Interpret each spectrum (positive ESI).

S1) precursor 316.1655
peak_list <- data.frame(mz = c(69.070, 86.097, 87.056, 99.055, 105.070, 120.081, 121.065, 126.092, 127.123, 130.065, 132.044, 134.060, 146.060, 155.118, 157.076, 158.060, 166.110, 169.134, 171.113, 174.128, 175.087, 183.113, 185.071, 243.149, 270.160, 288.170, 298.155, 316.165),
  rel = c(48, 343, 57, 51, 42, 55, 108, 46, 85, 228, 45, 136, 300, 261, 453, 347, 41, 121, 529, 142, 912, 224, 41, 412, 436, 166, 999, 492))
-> [M+H]+ of C17H21N3O3; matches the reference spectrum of N1c2ccccc2C2(O)CC3C(=O)NC(CC(C)C)C(=O)N3C12. Stereochemistry is not determined. Class: Organoheterocyclic compounds > Indoles and derivatives. tR 122 s.
Fragment ions: 316.165 C17H22N3O3+ precursor; 298.155 C17H20N3O2+ (loss of H2O); 288.170 C16H22N3O2+ (loss of CO); 270.160 C16H20N3O+ (loss of CH2O2); 243.149 C15H19N2O+ (loss of C2H3NO2); 185.071 C11H9N2O+; 183.113 C9H15N2O2+; 175.087 C10H11N2O+; 171.113 C8H15N2O2+; 158.060 C10H8NO+; 157.076 C10H9N2+; 155.118 C8H15N2O+; 146.060 C9H8NO+; 134.060 C8H8NO+; 132.044 C8H6NO+; 130.065 C9H8N+; 127.123 C7H15N2+; 126.092 C7H12NO+; 120.081 C8H10N+; 86.097 C5H12N+

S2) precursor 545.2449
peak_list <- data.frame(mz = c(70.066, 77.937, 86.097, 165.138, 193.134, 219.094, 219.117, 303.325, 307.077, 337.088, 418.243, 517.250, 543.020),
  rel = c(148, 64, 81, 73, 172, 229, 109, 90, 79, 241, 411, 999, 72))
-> Formula only (level 4): C32H33FN2O5, [M+H]+. tR 92 s.
Fragment ions: 517.250 C31H34FN2O4+ (loss of CO); 418.243 C27H31FN2O+•; 219.117 C17H15+; 219.094 C12H12FN2O+; 193.134 C11H17N2O+; 165.138 C10H17N2+; 86.097 C5H12N+; 70.066 C4H8N+

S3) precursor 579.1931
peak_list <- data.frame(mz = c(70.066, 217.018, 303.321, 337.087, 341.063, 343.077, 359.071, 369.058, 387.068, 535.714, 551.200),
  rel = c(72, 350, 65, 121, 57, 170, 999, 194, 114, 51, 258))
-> Formula only (level 4): C23H32F2N4O9S, [M+H]+. tR 83 s.
Fragment ions: 551.200 C22H33F2N4O8S+ (loss of CO); 359.071 C14H16FN2O6S+; 70.066 C4H8N+

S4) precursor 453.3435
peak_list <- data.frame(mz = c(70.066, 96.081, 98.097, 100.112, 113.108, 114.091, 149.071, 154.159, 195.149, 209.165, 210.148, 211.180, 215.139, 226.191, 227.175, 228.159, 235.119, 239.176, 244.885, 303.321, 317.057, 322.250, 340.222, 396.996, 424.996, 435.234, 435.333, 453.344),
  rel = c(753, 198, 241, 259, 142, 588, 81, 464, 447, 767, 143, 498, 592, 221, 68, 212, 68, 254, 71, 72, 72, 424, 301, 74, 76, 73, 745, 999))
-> The ion is C24H45N4O4+. tR 104 s.
Fragment ions: 453.344 C24H45N4O4+ precursor; 435.333 C24H43N4O3+ (loss of H2O); 322.250 C18H32N3O2+; 239.176 C13H23N2O2+; 235.119 C11H15N4O2+; 227.175 C12H23N2O2+; 226.191 C12H24N3O+; 215.139 C10H19N2O3+; 210.148 C10H18N4O+•; 209.165 C12H21N2O+; 195.149 C11H19N2O+; 154.159 C10H20N+; 149.071 C8H9N2O+; 114.091 C6H12NO+; 113.108 C6H13N2+; 100.112 C6H14N+; 98.097 C6H12N+; 96.081 C6H10N+; 70.066 C4H8N+

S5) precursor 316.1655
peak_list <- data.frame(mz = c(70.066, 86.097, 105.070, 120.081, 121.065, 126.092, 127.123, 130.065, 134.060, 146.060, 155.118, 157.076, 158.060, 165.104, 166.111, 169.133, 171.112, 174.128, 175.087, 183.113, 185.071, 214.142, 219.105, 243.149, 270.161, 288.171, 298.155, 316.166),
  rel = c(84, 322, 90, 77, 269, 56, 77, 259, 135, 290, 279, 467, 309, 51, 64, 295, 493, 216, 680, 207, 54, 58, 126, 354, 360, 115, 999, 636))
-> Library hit: c1cccc2c1C1(O)CC3C(=O)NC(CC(C)C)C(=O)N3C1N2; C17H21N3O3; [M+H]+. Stereochemistry is not determined. Compound class: Organoheterocyclic compounds / Indoles and derivatives. tR 116 s.
Fragment ions: 316.166 C17H22N3O3+ precursor; 288.171 C16H22N3O2+ (loss of CO); 270.161 C16H20N3O+ (loss of CH2O2); 243.149 C15H19N2O+ (loss of C2H3NO2); 185.071 C11H9N2O+; 183.113 C9H15N2O2+; 175.087 C10H11N2O+; 171.112 C8H15N2O2+; 158.060 C10H8NO+; 157.076 C10H9N2+; 155.118 C8H15N2O+; 146.060 C9H8NO+; 134.060 C8H8NO+; 130.065 C9H8N+; 127.123 C7H15N2+; 126.092 C7H12NO+; 120.081 C8H10N+; 86.097 C5H12N+

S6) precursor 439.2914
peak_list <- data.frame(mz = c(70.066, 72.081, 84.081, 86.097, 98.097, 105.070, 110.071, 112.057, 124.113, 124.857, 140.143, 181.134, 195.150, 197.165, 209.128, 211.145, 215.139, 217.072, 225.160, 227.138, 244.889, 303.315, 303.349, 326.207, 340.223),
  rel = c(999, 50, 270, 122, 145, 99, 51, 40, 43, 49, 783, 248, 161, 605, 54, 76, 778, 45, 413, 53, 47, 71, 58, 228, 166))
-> Ion C22H39N4O5+, likely [M+H]+ of C22H38N4O5; structure open. Likely class: Carboxylic acids and derivatives. tR 116 s.
Fragment ions: 225.160 C12H21N2O2+; 217.072 C10H9N4O2+; 215.139 C10H19N2O3+; 211.145 C11H19N2O2+; 209.128 C11H17N2O2+; 197.165 C11H21N2O+; 195.150 C11H19N2O+; 181.134 C10H17N2O+; 140.143 C9H18N+; 124.113 C8H14N+; 110.071 C5H8N3+; 105.070 C8H9+; 98.097 C6H12N+; 86.097 C5H12N+; 84.081 C5H10N+; 72.081 C4H10N+; 70.066 C4H8N+

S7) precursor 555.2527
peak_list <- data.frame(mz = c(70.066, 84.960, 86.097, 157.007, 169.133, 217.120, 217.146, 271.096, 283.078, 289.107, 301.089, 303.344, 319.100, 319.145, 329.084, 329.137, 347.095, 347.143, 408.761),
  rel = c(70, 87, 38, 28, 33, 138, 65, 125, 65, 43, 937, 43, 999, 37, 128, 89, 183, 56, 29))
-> No annotation. tR 127 s.

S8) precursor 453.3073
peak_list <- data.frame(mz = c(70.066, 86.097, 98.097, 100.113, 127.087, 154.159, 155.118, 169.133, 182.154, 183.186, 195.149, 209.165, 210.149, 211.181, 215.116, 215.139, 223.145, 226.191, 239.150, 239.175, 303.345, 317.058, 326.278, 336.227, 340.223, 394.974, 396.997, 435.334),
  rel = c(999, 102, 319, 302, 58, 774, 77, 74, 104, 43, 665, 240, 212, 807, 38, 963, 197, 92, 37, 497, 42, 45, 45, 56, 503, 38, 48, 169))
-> Ion C23H41N4O5+, likely [M+H]+ of C23H40N4O5; structure open. tR 113 s.
Fragment ions: 340.223 C17H30N3O4+; 239.175 C13H23N2O2+; 226.191 C12H24N3O+; 223.145 C12H19N2O2+; 215.139 C10H19N2O3+; 211.181 C12H23N2O+; 210.149 C12H20NO2+; 209.165 C12H21N2O+; 195.149 C11H19N2O+; 183.186 C11H23N2+; 182.154 C11H20NO+; 169.133 C9H17N2O+; 155.118 C8H15N2O+; 154.159 C10H20N+; 127.087 C6H11N2O+; 100.113 C6H14N+; 98.097 C6H12N+; 86.097 C5H12N+; 70.066 C4H8N+

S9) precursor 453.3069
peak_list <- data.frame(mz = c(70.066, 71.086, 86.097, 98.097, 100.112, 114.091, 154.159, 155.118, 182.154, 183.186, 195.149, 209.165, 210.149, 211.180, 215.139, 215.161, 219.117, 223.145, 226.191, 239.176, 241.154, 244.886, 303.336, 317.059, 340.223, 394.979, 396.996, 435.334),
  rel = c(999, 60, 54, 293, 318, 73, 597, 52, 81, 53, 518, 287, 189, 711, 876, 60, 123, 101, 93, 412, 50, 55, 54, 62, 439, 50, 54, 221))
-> Ion C23H41N4O5+, likely [M+H]+ of C23H40N4O5; structure open. tR 107 s.
Fragment ions: 340.223 C17H30N3O4+; 239.176 C13H23N2O2+; 226.191 C12H24N3O+; 223.145 C12H19N2O2+; 219.117 C17H15+; 215.139 C10H19N2O3+; 211.180 C12H23N2O+; 210.149 C12H20NO2+; 209.165 C12H21N2O+; 195.149 C11H19N2O+; 183.186 C11H23N2+; 182.154 C11H20NO+; 155.118 C8H15N2O+; 154.159 C10H20N+; 114.091 C6H12NO+; 100.112 C6H14N+; 98.097 C6H12N+; 86.097 C5H12N+; 71.086 C5H11+; 70.066 C4H8N+

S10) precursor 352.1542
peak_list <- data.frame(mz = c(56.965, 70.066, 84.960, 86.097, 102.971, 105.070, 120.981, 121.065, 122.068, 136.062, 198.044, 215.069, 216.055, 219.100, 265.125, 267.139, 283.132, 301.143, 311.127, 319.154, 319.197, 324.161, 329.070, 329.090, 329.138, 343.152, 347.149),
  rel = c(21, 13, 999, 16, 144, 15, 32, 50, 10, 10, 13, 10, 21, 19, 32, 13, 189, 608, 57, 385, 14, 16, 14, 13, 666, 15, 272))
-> Unknown. tR 132 s.

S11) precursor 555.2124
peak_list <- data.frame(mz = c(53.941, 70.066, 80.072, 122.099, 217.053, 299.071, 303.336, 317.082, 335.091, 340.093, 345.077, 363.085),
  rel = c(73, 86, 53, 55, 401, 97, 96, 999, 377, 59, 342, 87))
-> Not annotated. tR 89 s.

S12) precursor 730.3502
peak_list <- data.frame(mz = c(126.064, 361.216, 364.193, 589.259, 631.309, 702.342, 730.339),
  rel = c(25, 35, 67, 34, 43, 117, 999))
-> No confident match or formula. tR 113 s.

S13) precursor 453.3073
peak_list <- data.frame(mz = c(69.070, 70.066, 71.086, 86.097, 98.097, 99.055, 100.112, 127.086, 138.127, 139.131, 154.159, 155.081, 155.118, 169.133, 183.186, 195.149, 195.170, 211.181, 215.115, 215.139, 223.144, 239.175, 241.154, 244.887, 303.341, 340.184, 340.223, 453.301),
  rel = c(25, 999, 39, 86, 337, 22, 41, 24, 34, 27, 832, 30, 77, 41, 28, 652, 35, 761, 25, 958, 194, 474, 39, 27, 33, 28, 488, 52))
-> Ion C23H41N4O5+, likely [M+H]+ of C23H40N4O5; structure open. tR 118 s.
Fragment ions: 340.223 C17H30N3O4+; 239.175 C13H23N2O2+; 223.144 C12H19N2O2+; 215.139 C10H19N2O3+; 211.181 C12H23N2O+; 195.149 C11H19N2O+; 155.118 C8H15N2O+; 154.159 C10H20N+; 100.112 C6H14N+; 98.097 C6H12N+; 86.097 C5H12N+; 70.066 C4H8N+

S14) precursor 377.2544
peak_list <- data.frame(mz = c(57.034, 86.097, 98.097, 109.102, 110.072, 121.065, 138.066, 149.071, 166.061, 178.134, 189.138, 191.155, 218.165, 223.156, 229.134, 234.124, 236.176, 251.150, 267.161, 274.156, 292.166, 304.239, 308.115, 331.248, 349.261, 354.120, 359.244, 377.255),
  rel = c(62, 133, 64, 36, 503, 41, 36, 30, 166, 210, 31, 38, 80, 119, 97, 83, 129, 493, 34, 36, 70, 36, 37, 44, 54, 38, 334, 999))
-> The ion is C20H33N4O3+. tR 117 s.
Fragment ions: 377.255 C20H33N4O3+ precursor; 359.244 C20H31N4O2+ (loss of H2O); 349.261 C19H33N4O2+ (loss of CO); 304.239 C18H30N3O+ (loss of C2H3NO2); 292.166 C15H22N3O3+ (loss of C5H11N); 274.156 C15H20N3O2+; 251.150 C12H19N4O2+; 236.176 C13H22N3O+; 234.124 C12H16N3O2+; 229.134 C14H17N2O+; 223.156 C11H19N4O+; 218.165 C13H20N3+; 191.155 C12H19N2+; 178.134 C10H16N3+; 166.061 C7H8N3O2+; 149.071 C8H9N2O+; 138.066 C6H8N3O+; 121.065 C8H9O+; 110.072 C5H8N3+; 109.102 C8H13+; 98.097 C6H12N+; 86.097 C5H12N+; 57.034 C3H5O+

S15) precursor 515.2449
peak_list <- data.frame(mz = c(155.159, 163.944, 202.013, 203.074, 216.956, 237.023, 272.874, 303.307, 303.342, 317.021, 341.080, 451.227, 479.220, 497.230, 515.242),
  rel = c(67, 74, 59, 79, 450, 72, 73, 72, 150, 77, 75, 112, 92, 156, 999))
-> Unknown. tR 87 s.

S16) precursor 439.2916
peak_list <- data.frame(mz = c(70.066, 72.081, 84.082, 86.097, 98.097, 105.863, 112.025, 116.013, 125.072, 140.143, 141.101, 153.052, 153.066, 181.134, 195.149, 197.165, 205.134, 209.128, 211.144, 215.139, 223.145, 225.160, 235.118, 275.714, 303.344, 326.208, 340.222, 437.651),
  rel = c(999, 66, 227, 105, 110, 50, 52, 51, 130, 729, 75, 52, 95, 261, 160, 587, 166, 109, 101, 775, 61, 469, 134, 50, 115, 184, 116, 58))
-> Ion C22H39N4O5+, likely [M+H]+ of C22H38N4O5; structure open. Likely class: Carboxylic acids and derivatives. tR 121 s.
Fragment ions: 326.208 C16H28N3O4+; 225.160 C12H21N2O2+; 223.145 C12H19N2O2+; 215.139 C10H19N2O3+; 211.144 C11H19N2O2+; 205.134 C12H17N2O+; 197.165 C11H21N2O+; 195.149 C11H19N2O+; 181.134 C10H17N2O+; 153.066 C7H9N2O2+; 153.052 C3H9N2O5+; 140.143 C9H18N+; 125.072 C6H9N2O+; 112.025 CH6NO5+; 98.097 C6H12N+; 86.097 C5H12N+; 84.082 C5H10N+; 72.081 C4H10N+; 70.066 C4H8N+

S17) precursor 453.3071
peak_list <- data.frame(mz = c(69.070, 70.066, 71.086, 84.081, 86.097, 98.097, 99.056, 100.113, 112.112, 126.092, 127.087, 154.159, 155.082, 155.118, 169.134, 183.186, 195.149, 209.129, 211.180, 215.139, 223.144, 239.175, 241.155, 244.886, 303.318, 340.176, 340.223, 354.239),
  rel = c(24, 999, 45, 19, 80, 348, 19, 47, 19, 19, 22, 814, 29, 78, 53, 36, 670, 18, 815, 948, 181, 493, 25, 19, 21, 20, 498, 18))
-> Ion C23H41N4O5+, likely [M+H]+ of C23H40N4O5; structure open. tR 124 s.
Fragment ions: 340.223 C17H30N3O4+; 239.175 C13H23N2O2+; 223.144 C12H19N2O2+; 215.139 C10H19N2O3+; 211.180 C12H23N2O+; 195.149 C11H19N2O+; 169.134 C9H17N2O+; 155.118 C8H15N2O+; 154.159 C10H20N+; 100.113 C6H14N+; 98.097 C6H12N+; 86.097 C5H12N+; 71.086 C5H11+; 70.066 C4H8N+

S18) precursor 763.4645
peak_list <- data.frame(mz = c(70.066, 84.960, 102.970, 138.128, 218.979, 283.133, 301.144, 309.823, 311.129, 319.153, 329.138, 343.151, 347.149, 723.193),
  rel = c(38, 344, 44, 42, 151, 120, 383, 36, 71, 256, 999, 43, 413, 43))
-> Unassigned. tR 126 s.

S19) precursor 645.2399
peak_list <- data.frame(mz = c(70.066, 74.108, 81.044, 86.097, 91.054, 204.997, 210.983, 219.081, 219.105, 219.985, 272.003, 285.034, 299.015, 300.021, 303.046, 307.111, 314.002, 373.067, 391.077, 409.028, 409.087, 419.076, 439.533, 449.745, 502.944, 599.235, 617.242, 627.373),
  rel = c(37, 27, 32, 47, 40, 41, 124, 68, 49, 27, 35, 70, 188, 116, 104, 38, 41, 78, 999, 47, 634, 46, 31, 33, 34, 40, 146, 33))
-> Unassigned. tR 120 s.

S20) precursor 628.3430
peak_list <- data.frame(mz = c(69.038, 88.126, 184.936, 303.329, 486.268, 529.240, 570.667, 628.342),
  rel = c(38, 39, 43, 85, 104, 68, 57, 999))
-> Unknown. tR 86 s.

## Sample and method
Sample origin: Staphylococcus
Instrument: Q Exactive HF
Preparation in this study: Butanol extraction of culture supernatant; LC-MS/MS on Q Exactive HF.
Medium: BHI
Title: Staphylococcus epidermidis antimicrobial peptides and heterologous BGC knockout
Tags: Antimicrobial Peptides, Non-targeted Metabolomics
MassIVE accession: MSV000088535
